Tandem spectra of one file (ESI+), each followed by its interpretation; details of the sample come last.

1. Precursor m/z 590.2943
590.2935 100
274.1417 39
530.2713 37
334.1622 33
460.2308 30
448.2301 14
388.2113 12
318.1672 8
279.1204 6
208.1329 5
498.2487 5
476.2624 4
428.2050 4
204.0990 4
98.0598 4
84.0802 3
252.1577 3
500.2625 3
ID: C29H45NNaO10+; most likely C29H45NO10 as [M+Na]+. No structure assigned. Elutes at 421 s.

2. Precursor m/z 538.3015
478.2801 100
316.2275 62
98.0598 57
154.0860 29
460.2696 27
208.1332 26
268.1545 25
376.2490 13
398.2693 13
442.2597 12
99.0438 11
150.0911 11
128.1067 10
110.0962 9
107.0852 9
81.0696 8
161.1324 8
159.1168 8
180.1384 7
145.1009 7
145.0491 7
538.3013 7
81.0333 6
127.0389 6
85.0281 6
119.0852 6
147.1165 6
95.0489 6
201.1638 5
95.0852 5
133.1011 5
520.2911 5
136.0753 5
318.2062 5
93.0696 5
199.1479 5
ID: Composition C28H44NO9+; not identified further. Elutes at 424 s.

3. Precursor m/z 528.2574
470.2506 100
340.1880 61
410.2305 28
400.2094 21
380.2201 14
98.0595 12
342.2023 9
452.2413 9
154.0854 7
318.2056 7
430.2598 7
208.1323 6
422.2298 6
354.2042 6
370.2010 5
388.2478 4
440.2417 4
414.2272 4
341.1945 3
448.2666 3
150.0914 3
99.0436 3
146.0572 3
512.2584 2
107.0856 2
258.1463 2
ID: C27H39NNaO8+; most likely C27H39NO8 as [M+Na]+. No structure assigned. Elutes at 437 s.

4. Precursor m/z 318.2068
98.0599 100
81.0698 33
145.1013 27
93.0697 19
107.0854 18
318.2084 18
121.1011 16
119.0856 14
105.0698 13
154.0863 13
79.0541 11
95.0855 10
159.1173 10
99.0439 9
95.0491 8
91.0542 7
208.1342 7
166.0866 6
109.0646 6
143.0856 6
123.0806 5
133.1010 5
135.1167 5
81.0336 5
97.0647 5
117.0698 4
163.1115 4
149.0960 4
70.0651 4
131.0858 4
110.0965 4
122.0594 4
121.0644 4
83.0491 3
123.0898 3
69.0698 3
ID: Composition C19H28NO3+; not identified further. May be an in-source fragment. Elutes at 430 s.

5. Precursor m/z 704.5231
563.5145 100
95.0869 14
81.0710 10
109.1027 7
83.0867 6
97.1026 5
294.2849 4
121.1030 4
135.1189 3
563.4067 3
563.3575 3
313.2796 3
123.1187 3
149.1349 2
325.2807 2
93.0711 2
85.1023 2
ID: Composition C38H75NO8P+; not identified further. Class: Glycerophospholipids. Elutes at 431 s.

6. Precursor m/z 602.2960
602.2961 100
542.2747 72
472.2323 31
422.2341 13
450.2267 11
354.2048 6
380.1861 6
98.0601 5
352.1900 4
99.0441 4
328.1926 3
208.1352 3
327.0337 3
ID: C30H45NNaO10+; most likely C30H45NO10 as [M+Na]+. No structure assigned. Elutes at 437 s.

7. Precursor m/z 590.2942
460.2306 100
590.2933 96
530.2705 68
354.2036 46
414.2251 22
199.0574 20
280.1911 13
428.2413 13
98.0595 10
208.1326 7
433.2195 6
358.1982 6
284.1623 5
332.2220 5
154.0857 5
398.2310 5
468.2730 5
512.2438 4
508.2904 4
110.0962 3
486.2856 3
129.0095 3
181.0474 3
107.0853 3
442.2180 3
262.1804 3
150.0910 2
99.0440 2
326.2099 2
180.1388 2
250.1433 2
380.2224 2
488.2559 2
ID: C29H45NNaO10+; most likely C29H45NO10 as [M+Na]+. No structure assigned. Class: Organooxygen compounds. Elutes at 431 s.

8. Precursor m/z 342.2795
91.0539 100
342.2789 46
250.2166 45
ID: Composition C23H36NO+; not identified further. Elutes at 422 s.
Structure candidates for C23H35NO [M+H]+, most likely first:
1-(8-benzyl-8-azabicyclo[3.2.1]octan-3-yl)nonan-1-one, CCCCCCCCC(=O)C1CC2CCC(C1)N2Cc1ccccc1, p=0.27
1-(9-benzyl-9-azabicyclo[3.3.1]nonan-3-yl)octan-1-one, CCCCCCCC(=O)C1CC2CCCC(C1)N2Cc1ccccc1, p=0.26
9-benzyl-7-nonyl-3-oxa-9-azabicyclo[3.3.1]non-6-ene, CCCCCCCCCC1=CC2COCC(C1)N2Cc1ccccc1, p=0.05
something else, p=0.42

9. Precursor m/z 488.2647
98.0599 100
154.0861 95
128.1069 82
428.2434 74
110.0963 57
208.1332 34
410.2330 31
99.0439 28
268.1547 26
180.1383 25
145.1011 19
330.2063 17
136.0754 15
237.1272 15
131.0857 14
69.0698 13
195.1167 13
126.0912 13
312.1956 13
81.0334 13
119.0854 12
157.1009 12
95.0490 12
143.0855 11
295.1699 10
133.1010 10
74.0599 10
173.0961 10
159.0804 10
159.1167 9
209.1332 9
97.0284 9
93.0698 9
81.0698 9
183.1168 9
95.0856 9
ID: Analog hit: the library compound | CC(=O)OC(C)C=CC(=O)NC1CC(C)C(CC=C(C)C=CC2OC(C)(O)CC3(CO3)C2O)OC1C | [M+H-2H2O]+ | delta +15.9949 | +O. Ion formula C27H38NO7+. The formula is firmer than the structure. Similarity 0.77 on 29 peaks. Elutes at 430 s.

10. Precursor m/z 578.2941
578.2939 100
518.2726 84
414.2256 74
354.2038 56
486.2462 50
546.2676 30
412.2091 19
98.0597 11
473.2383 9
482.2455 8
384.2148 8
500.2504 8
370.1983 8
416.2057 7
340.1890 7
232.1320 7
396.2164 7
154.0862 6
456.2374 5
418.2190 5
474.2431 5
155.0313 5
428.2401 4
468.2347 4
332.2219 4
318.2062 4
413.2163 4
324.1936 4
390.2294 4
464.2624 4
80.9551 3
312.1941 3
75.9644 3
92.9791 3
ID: C28H45NNaO10+; most likely C28H45NO10 as [M+Na]+. No structure assigned. Elutes at 423 s.

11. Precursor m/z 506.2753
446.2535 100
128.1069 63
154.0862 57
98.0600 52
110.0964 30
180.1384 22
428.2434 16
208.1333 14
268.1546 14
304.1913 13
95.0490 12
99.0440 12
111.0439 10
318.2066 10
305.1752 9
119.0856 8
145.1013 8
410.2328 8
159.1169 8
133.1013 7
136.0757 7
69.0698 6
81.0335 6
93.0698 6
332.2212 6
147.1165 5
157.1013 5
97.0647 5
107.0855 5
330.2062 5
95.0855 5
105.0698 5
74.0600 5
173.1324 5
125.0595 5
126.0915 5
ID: C27H40NO8+; most likely C27H39NO8 as [M+H]+. No structure assigned. Elutes at 422 s.

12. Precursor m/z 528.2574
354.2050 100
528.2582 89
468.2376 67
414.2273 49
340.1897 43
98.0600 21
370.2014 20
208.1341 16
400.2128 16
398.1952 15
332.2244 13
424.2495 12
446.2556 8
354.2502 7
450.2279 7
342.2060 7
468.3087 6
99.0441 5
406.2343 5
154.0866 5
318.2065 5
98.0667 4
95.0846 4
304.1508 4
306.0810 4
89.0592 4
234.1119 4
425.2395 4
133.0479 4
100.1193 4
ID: C27H39NNaO8+; most likely C27H39NO8 as [M+Na]+. No structure assigned. Elutes at 424 s.

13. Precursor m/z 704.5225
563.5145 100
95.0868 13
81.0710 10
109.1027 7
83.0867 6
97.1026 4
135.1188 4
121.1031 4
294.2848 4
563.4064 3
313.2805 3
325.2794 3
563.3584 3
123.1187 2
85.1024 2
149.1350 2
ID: Composition C38H75NO8P+; not identified further. Class: Glycerophospholipids. Elutes at 440 s.

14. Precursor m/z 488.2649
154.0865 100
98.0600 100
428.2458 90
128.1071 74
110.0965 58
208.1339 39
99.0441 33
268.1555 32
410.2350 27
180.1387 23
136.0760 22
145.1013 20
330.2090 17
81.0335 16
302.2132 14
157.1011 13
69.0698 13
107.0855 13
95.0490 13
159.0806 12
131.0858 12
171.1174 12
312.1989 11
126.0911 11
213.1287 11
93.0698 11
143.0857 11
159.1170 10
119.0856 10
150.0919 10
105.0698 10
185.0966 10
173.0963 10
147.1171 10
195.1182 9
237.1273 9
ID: Composition C27H38NO7+; not identified further. Elutes at 423 s.
Structure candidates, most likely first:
CC(=O)OC(C)C=CC(=O)NC1CC(C)C(CC=C(C)C=CC2OC(C)(O)C(O)C3(CO3)C2O)OC1C as [M+H-2H2O]+, p=0.06
CC(=O)OC(C)C=CC(=O)NC1CC(C)C(CC=C(C)C=CC2OC(C)(O)CC3(CO3)C2=O)OC1C as [M+H-H2O]+ (in silico), p=0.05
something else, p=0.89

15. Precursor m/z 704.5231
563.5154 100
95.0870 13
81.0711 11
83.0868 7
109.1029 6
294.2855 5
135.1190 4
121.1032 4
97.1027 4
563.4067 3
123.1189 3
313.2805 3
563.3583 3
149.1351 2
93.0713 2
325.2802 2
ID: Composition C38H75NO8P+; not identified further. Class: Glycerophospholipids. Elutes at 423 s.

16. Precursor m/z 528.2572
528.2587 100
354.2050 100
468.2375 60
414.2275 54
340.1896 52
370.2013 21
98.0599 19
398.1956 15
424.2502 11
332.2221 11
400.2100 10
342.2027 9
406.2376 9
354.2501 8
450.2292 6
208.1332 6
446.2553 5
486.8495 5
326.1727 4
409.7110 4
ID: C27H39NNaO8+; most likely C27H39NO8 as [M+Na]+. No structure assigned. Elutes at 428 s.

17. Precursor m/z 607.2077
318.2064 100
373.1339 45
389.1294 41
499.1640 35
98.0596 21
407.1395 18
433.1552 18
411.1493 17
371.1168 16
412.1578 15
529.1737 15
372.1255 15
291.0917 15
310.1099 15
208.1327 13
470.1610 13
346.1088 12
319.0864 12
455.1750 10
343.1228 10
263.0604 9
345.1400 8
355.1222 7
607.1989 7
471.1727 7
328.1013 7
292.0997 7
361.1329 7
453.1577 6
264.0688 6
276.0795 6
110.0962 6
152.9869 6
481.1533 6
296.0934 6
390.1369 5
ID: No confident match or formula. Elutes at 429 s.

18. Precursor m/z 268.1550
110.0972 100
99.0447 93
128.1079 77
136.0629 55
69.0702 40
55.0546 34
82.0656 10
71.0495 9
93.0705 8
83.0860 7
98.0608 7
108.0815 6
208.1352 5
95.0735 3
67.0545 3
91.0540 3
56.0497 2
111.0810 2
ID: Composition C14H22NO4+; not identified further. Elutes at 422 s.

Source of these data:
Organism or sample type: Burkholderia
Acquired on: Orbitrap ID-X
Extract: butanol
Method: Orbitrap ID-X LC-MS/MS
Medium: M9
Study: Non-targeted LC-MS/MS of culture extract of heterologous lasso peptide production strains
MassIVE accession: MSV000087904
